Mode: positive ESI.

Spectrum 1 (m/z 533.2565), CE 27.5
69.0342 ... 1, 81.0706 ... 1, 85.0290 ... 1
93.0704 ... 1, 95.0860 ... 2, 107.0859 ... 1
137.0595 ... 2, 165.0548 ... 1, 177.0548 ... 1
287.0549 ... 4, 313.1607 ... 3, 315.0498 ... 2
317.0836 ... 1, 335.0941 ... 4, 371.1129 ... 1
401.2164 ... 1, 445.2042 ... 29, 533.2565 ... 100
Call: C23H42NaO12+; most likely C23H42O12 as [M+Na]+. No structure assigned.
Annotated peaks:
- m/z 69.0342 C4H5O+
- m/z 95.0860 C7H11+
- m/z 137.0595 C8H9O2+
- m/z 165.0548 C9H9O3+
- m/z 177.0548 C10H9O3+
- m/z 317.0836 C11H18NaO9+
- m/z 335.0941 C11H20NaO10+
- m/z 401.2164 C20H33O8+
- m/z 445.2042 C19H34NaO10+ (C4H8O2 lost)
- m/z 533.2565 C23H42NaO12+ precursor

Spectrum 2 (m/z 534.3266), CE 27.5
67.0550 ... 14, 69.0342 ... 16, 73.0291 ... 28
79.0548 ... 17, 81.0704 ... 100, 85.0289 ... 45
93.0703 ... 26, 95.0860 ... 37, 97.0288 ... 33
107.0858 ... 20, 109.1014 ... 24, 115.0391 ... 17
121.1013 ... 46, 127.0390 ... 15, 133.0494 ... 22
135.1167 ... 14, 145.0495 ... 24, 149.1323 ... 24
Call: Level 3: related to the [M+NH4]+ ion of Linalyl beta-vicianoside, C=CC(C)(CCC=C(C)C)OC1OC(COC2OCC(O)C(O)C2O)C(O)C(O)C1O, with +C5H8 (+68.0626 Da). Likely C26H44O10, observed as [M+NH4]+. The formula is firmer than the structure.
Annotated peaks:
- m/z 67.0550 C5H7+
- m/z 69.0342 C4H5O+
- m/z 73.0291 C3H5O2+
- m/z 79.0548 C6H7+
- m/z 81.0704 C6H9+
- m/z 85.0289 C4H5O2+
- m/z 93.0703 C7H9+
- m/z 95.0860 C7H11+
- m/z 97.0288 C5H5O2+
- m/z 109.1014 C8H13+
- m/z 115.0391 C5H7O3+
- m/z 121.1013 C9H13+
- m/z 127.0390 C6H7O3+
- m/z 133.0494 C5H9O4+
- m/z 135.1167 C10H15+
- m/z 145.0495 C6H9O4+
- m/z 149.1323 C11H17+

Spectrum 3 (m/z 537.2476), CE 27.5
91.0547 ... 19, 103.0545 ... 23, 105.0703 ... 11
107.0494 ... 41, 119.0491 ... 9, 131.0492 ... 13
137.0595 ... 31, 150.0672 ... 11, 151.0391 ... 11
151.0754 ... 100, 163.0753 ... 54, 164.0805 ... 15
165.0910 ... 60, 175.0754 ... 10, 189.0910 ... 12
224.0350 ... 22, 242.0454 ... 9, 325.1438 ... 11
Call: The ion is C31H37O8+.
Annotated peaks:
- m/z 91.0547 C7H7+
- m/z 103.0545 C8H7+
- m/z 105.0703 C8H9+
- m/z 107.0494 C7H7O+
- m/z 119.0491 C8H7O+
- m/z 131.0492 C9H7O+
- m/z 137.0595 C8H9O2+
- m/z 150.0672 C9H10O2+•
- m/z 151.0391 C8H7O3+
- m/z 151.0754 C9H11O2+
- m/z 163.0753 C10H11O2+
- m/z 165.0910 C10H13O2+
- m/z 175.0754 C11H11O2+
- m/z 189.0910 C12H13O2+
- m/z 325.1438 C20H21O4+

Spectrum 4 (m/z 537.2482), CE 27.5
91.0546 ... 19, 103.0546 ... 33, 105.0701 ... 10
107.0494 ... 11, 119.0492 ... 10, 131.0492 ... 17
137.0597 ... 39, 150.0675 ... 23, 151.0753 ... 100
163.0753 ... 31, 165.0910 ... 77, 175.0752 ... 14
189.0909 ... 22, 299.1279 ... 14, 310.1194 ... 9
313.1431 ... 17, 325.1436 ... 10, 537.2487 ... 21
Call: The ion is C31H37O8+.
Annotated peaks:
- m/z 91.0546 C7H7+
- m/z 103.0546 C8H7+
- m/z 105.0701 C8H9+
- m/z 107.0494 C7H7O+
- m/z 119.0492 C8H7O+
- m/z 131.0492 C9H7O+
- m/z 137.0597 C8H9O2+
- m/z 150.0675 C9H10O2+•
- m/z 151.0753 C9H11O2+
- m/z 163.0753 C10H11O2+
- m/z 165.0910 C10H13O2+
- m/z 175.0752 C11H11O2+
- m/z 189.0909 C12H13O2+
- m/z 299.1279 C18H19O4+
- m/z 313.1431 C19H21O4+
- m/z 325.1436 C20H21O4+
- m/z 537.2487 C31H37O8+ precursor

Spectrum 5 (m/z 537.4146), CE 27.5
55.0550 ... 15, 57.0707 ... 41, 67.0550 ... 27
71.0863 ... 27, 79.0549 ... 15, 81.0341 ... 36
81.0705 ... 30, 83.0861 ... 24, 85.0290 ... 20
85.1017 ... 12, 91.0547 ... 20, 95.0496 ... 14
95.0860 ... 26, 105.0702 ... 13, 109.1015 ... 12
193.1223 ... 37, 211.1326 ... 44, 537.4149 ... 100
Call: The ion is C32H57O6+.
Annotated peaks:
- m/z 55.0550 C4H7+
- m/z 57.0707 C4H9+
- m/z 67.0550 C5H7+
- m/z 71.0863 C5H11+
- m/z 79.0549 C6H7+
- m/z 81.0341 C5H5O+
- m/z 81.0705 C6H9+
- m/z 83.0861 C6H11+
- m/z 85.0290 C4H5O2+
- m/z 85.1017 C6H13+
- m/z 91.0547 C7H7+
- m/z 95.0496 C6H7O+
- m/z 95.0860 C7H11+
- m/z 105.0702 C8H9+
- m/z 109.1015 C8H13+
- m/z 193.1223 C12H17O2+
- m/z 211.1326 C12H19O3+
- m/z 537.4149 C32H57O6+ precursor

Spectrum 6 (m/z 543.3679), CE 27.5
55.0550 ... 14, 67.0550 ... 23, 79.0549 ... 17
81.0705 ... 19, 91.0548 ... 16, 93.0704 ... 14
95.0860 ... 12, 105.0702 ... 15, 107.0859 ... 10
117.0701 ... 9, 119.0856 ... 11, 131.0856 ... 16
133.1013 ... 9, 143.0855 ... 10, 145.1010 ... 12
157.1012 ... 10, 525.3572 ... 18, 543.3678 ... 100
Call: The ion is C33H51O6+.
Annotated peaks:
- m/z 55.0550 C4H7+
- m/z 67.0550 C5H7+
- m/z 79.0549 C6H7+
- m/z 81.0705 C6H9+
- m/z 91.0548 C7H7+
- m/z 93.0704 C7H9+
- m/z 95.0860 C7H11+
- m/z 105.0702 C8H9+
- m/z 107.0859 C8H11+
- m/z 117.0701 C9H9+
- m/z 119.0856 C9H11+
- m/z 131.0856 C10H11+
- m/z 133.1013 C10H13+
- m/z 143.0855 C11H11+
- m/z 145.1010 C11H13+
- m/z 157.1012 C12H13+
- m/z 525.3572 C33H49O5+ (H2O lost)
- m/z 543.3678 C33H51O6+ precursor

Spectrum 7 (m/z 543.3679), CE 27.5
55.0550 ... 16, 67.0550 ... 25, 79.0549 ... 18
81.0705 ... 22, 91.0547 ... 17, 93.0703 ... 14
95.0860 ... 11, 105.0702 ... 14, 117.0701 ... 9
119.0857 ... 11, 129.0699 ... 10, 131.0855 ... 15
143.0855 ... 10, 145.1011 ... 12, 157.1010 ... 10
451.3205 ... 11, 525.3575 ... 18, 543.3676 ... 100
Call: The ion is C33H51O6+.
Annotated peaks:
- m/z 55.0550 C4H7+
- m/z 67.0550 C5H7+
- m/z 79.0549 C6H7+
- m/z 81.0705 C6H9+
- m/z 91.0547 C7H7+
- m/z 93.0703 C7H9+
- m/z 95.0860 C7H11+
- m/z 105.0702 C8H9+
- m/z 117.0701 C9H9+
- m/z 119.0857 C9H11+
- m/z 129.0699 C10H9+
- m/z 131.0855 C10H11+
- m/z 143.0855 C11H11+
- m/z 145.1011 C11H13+
- m/z 157.1010 C12H13+
- m/z 451.3205 C30H43O3+ (C3H8O3 lost)
- m/z 525.3575 C33H49O5+ (H2O lost)
- m/z 543.3676 C33H51O6+ precursor

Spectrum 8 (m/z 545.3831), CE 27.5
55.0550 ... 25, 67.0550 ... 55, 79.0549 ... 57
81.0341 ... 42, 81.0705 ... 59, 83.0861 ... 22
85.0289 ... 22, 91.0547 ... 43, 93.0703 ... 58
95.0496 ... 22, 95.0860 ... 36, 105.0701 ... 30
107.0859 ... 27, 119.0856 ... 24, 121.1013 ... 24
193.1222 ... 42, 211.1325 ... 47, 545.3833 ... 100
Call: The ion is C33H53O6+.
Annotated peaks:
- m/z 55.0550 C4H7+
- m/z 67.0550 C5H7+
- m/z 79.0549 C6H7+
- m/z 81.0341 C5H5O+
- m/z 81.0705 C6H9+
- m/z 83.0861 C6H11+
- m/z 85.0289 C4H5O2+
- m/z 91.0547 C7H7+
- m/z 93.0703 C7H9+
- m/z 95.0496 C6H7O+
- m/z 95.0860 C7H11+
- m/z 105.0701 C8H9+
- m/z 107.0859 C8H11+
- m/z 119.0856 C9H11+
- m/z 121.1013 C9H13+
- m/z 193.1222 C12H17O2+
- m/z 211.1325 C12H19O3+
- m/z 545.3833 C33H53O6+ precursor

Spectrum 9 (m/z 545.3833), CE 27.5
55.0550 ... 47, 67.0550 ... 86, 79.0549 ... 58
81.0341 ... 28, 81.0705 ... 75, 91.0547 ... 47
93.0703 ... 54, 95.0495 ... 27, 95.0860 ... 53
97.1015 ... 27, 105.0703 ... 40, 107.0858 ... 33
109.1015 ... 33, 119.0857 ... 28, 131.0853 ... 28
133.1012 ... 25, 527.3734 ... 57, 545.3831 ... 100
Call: The ion is C33H53O6+.
Annotated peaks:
- m/z 55.0550 C4H7+
- m/z 67.0550 C5H7+
- m/z 79.0549 C6H7+
- m/z 81.0341 C5H5O+
- m/z 81.0705 C6H9+
- m/z 91.0547 C7H7+
- m/z 93.0703 C7H9+
- m/z 95.0495 C6H7O+
- m/z 95.0860 C7H11+
- m/z 97.1015 C7H13+
- m/z 105.0703 C8H9+
- m/z 107.0858 C8H11+
- m/z 109.1015 C8H13+
- m/z 119.0857 C9H11+
- m/z 131.0853 C10H11+
- m/z 133.1012 C10H13+
- m/z 527.3734 C33H51O5+ (H2O lost)
- m/z 545.3831 C33H53O6+ precursor

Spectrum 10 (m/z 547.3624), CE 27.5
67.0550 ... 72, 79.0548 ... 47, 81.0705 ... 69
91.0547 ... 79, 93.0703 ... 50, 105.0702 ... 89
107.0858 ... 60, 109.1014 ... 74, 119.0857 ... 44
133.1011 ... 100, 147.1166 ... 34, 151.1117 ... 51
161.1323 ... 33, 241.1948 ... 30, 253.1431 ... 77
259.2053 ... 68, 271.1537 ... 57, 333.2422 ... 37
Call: The ion is C32H51O7+.
Annotated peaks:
- m/z 67.0550 C5H7+
- m/z 79.0548 C6H7+
- m/z 81.0705 C6H9+
- m/z 91.0547 C7H7+
- m/z 93.0703 C7H9+
- m/z 105.0702 C8H9+
- m/z 107.0858 C8H11+
- m/z 109.1014 C8H13+
- m/z 119.0857 C9H11+
- m/z 133.1011 C10H13+
- m/z 147.1166 C11H15+
- m/z 151.1117 C10H15O+
- m/z 161.1323 C12H17+
- m/z 241.1948 C18H25+
- m/z 253.1431 C14H21O4+
- m/z 259.2053 C18H27O+
- m/z 271.1537 C14H23O5+
- m/z 333.2422 C21H33O3+

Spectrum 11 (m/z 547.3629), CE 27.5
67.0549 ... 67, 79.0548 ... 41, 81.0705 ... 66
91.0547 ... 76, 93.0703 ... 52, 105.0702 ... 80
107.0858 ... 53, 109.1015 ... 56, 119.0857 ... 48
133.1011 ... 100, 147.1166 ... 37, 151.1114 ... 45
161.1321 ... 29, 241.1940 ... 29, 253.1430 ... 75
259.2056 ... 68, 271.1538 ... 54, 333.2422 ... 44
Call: The ion is C32H51O7+.
Annotated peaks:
- m/z 67.0549 C5H7+
- m/z 79.0548 C6H7+
- m/z 81.0705 C6H9+
- m/z 91.0547 C7H7+
- m/z 93.0703 C7H9+
- m/z 105.0702 C8H9+
- m/z 107.0858 C8H11+
- m/z 109.1015 C8H13+
- m/z 119.0857 C9H11+
- m/z 133.1011 C10H13+
- m/z 147.1166 C11H15+
- m/z 151.1114 C10H15O+
- m/z 161.1321 C12H17+
- m/z 253.1430 C14H21O4+
- m/z 259.2056 C18H27O+
- m/z 271.1538 C14H23O5+
- m/z 333.2422 C21H33O3+

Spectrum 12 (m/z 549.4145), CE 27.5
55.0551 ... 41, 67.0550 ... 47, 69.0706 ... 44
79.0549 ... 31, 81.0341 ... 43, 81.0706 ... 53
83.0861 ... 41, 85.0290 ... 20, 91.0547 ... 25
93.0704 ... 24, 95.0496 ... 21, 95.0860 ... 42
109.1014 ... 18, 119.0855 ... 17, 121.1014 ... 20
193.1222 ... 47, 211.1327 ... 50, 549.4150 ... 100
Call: The ion is C33H57O6+.
Annotated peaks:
- m/z 55.0551 C4H7+
- m/z 67.0550 C5H7+
- m/z 69.0706 C5H9+
- m/z 79.0549 C6H7+
- m/z 81.0341 C5H5O+
- m/z 81.0706 C6H9+
- m/z 83.0861 C6H11+
- m/z 85.0290 C4H5O2+
- m/z 91.0547 C7H7+
- m/z 93.0704 C7H9+
- m/z 95.0496 C6H7O+
- m/z 95.0860 C7H11+
- m/z 109.1014 C8H13+
- m/z 119.0855 C9H11+
- m/z 121.1014 C9H13+
- m/z 193.1222 C12H17O2+
- m/z 211.1327 C12H19O3+
- m/z 549.4150 C33H57O6+ precursor

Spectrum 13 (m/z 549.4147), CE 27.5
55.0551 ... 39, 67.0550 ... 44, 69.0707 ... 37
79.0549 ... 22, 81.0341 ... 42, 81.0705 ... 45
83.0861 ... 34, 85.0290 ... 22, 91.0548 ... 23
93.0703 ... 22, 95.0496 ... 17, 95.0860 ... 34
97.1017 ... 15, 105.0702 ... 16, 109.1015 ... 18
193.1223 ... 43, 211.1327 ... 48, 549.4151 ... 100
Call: The ion is C33H57O6+. Class: Glycerolipids.
Annotated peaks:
- m/z 55.0551 C4H7+
- m/z 67.0550 C5H7+
- m/z 69.0707 C5H9+
- m/z 79.0549 C6H7+
- m/z 81.0341 C5H5O+
- m/z 81.0705 C6H9+
- m/z 83.0861 C6H11+
- m/z 85.0290 C4H5O2+
- m/z 91.0548 C7H7+
- m/z 93.0703 C7H9+
- m/z 95.0496 C6H7O+
- m/z 95.0860 C7H11+
- m/z 97.1017 C7H13+
- m/z 105.0702 C8H9+
- m/z 109.1015 C8H13+
- m/z 193.1223 C12H17O2+
- m/z 211.1327 C12H19O3+
- m/z 549.4151 C33H57O6+ precursor

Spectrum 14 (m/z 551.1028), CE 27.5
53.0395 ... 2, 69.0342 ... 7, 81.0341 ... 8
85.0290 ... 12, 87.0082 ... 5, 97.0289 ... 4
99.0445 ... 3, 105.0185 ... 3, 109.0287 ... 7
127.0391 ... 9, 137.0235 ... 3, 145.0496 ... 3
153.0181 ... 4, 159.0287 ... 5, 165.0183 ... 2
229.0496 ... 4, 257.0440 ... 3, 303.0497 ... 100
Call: Level 2: Quercetin 3-O-malonylglucoside | C24H22O15 | [M+H]+ | O=C(O)CC(=O)OCC1OC(Oc2c(-c3ccc(O)c(O)c3)oc3cc(O)cc(O)c3c2=O)C(O)C(O)C1O No standard was run, so an isomer is possible.
Annotated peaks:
- m/z 53.0395 C4H5+
- m/z 69.0342 C4H5O+
- m/z 81.0341 C5H5O+
- m/z 85.0290 C4H5O2+
- m/z 87.0082 C3H3O3+
- m/z 97.0289 C5H5O2+
- m/z 99.0445 C5H7O2+
- m/z 105.0185 C3H5O4+
- m/z 109.0287 C6H5O2+
- m/z 127.0391 C6H7O3+
- m/z 137.0235 C7H5O3+
- m/z 145.0496 C6H9O4+
- m/z 153.0181 C7H5O4+
- m/z 159.0287 C6H7O5+
- m/z 165.0183 C8H5O4+
- m/z 229.0496 C13H9O4+
- m/z 257.0440 C14H9O5+
- m/z 303.0497 C15H11O7+

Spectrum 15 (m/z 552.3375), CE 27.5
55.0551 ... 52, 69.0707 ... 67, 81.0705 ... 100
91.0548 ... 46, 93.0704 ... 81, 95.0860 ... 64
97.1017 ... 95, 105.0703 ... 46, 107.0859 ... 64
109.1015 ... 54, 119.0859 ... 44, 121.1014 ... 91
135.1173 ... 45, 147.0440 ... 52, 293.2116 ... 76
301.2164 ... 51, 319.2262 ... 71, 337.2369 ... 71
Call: C26H50NO11+; most likely C26H46O11 as [M+NH4]+. No structure assigned.
Annotated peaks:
- m/z 55.0551 C4H7+
- m/z 69.0707 C5H9+
- m/z 81.0705 C6H9+
- m/z 91.0548 C7H7+
- m/z 93.0704 C7H9+
- m/z 95.0860 C7H11+
- m/z 97.1017 C7H13+
- m/z 105.0703 C8H9+
- m/z 107.0859 C8H11+
- m/z 109.1015 C8H13+
- m/z 119.0859 C9H11+
- m/z 121.1014 C9H13+
- m/z 135.1173 C10H15+
- m/z 147.0440 C9H7O2+
- m/z 293.2116 C18H29O3+
- m/z 301.2164 C20H29O2+

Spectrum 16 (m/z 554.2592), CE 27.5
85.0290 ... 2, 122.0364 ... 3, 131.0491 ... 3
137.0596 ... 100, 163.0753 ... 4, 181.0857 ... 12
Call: C27H40NO11+; most likely C27H36O11 as [M+NH4]+. No structure assigned.
Annotated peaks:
- m/z 137.0596 C8H9O2+
- m/z 163.0753 C10H11O2+
- m/z 181.0857 C10H13O3+

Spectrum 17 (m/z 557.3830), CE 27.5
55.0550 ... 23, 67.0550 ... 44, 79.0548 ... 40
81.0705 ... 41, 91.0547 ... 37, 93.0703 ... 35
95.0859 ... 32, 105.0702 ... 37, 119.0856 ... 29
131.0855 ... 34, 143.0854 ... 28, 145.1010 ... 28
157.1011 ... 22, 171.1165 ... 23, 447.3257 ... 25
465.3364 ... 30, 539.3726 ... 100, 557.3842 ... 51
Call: The ion is C34H53O6+.
Annotated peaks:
- m/z 55.0550 C4H7+
- m/z 67.0550 C5H7+
- m/z 79.0548 C6H7+
- m/z 81.0705 C6H9+
- m/z 91.0547 C7H7+
- m/z 93.0703 C7H9+
- m/z 95.0859 C7H11+
- m/z 105.0702 C8H9+
- m/z 119.0856 C9H11+
- m/z 131.0855 C10H11+
- m/z 143.0854 C11H11+
- m/z 145.1010 C11H13+
- m/z 157.1011 C12H13+
- m/z 171.1165 C13H15+
- m/z 447.3257 C31H43O2+
- m/z 465.3364 C31H45O3+ (C3H8O3 lost)
- m/z 539.3726 C34H51O5+ (H2O lost)
- m/z 557.3842 C34H53O6+ precursor

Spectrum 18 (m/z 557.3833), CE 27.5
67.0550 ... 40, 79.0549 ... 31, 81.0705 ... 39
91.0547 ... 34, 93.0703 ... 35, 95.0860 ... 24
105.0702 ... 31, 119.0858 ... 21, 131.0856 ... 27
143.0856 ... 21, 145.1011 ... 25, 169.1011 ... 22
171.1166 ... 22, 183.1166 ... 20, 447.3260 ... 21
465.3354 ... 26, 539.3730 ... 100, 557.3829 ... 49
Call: The ion is C34H53O6+.
Annotated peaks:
- m/z 67.0550 C5H7+
- m/z 79.0549 C6H7+
- m/z 81.0705 C6H9+
- m/z 91.0547 C7H7+
- m/z 93.0703 C7H9+
- m/z 95.0860 C7H11+
- m/z 105.0702 C8H9+
- m/z 119.0858 C9H11+
- m/z 131.0856 C10H11+
- m/z 143.0856 C11H11+
- m/z 145.1011 C11H13+
- m/z 169.1011 C13H13+
- m/z 171.1166 C13H15+
- m/z 183.1166 C14H15+
- m/z 447.3260 C31H43O2+
- m/z 465.3354 C31H45O3+ (C3H8O3 lost)
- m/z 539.3730 C34H51O5+ (H2O lost)
- m/z 557.3829 C34H53O6+ precursor

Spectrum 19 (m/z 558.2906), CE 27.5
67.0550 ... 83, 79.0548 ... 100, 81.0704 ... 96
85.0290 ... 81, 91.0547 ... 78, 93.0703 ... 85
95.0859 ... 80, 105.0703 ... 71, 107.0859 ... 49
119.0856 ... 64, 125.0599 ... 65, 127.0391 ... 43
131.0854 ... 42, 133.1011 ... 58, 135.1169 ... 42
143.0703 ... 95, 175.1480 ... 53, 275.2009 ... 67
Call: C27H44NO11+; most likely C27H40O11 as [M+NH4]+. No structure assigned.
Annotated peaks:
- m/z 67.0550 C5H7+
- m/z 79.0548 C6H7+
- m/z 81.0704 C6H9+
- m/z 85.0290 C4H5O2+
- m/z 91.0547 C7H7+
- m/z 93.0703 C7H9+
- m/z 95.0859 C7H11+
- m/z 105.0703 C8H9+
- m/z 107.0859 C8H11+
- m/z 119.0856 C9H11+
- m/z 125.0599 C7H9O2+
- m/z 127.0391 C6H7O3+
- m/z 131.0854 C10H11+
- m/z 133.1011 C10H13+
- m/z 135.1169 C10H15+
- m/z 143.0703 C7H11O3+
- m/z 175.1480 C13H19+
- m/z 275.2009 C18H27O2+

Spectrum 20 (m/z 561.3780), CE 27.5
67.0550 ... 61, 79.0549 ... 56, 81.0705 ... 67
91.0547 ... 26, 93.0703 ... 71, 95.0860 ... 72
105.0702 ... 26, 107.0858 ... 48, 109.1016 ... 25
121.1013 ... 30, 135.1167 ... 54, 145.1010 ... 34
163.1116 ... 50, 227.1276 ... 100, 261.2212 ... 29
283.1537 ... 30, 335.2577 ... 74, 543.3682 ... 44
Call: The ion is C33H53O7+.
Annotated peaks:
- m/z 67.0550 C5H7+
- m/z 79.0549 C6H7+
- m/z 81.0705 C6H9+
- m/z 91.0547 C7H7+
- m/z 93.0703 C7H9+
- m/z 95.0860 C7H11+
- m/z 105.0702 C8H9+
- m/z 107.0858 C8H11+
- m/z 109.1016 C8H13+
- m/z 121.1013 C9H13+
- m/z 135.1167 C10H15+
- m/z 145.1010 C11H13+
- m/z 163.1116 C11H15O+
- m/z 227.1276 C12H19O4+
- m/z 261.2212 C18H29O+
- m/z 283.1537 C15H23O5+
- m/z 335.2577 C21H35O3+
- m/z 543.3682 C33H51O6+ (H2O lost)

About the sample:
Source given for the study: Cinnamomum camphora
Instrument: Q Exactive
Data set: Reference metabolome of Cinnamomum camphora, several tissues, redundant spectra removed
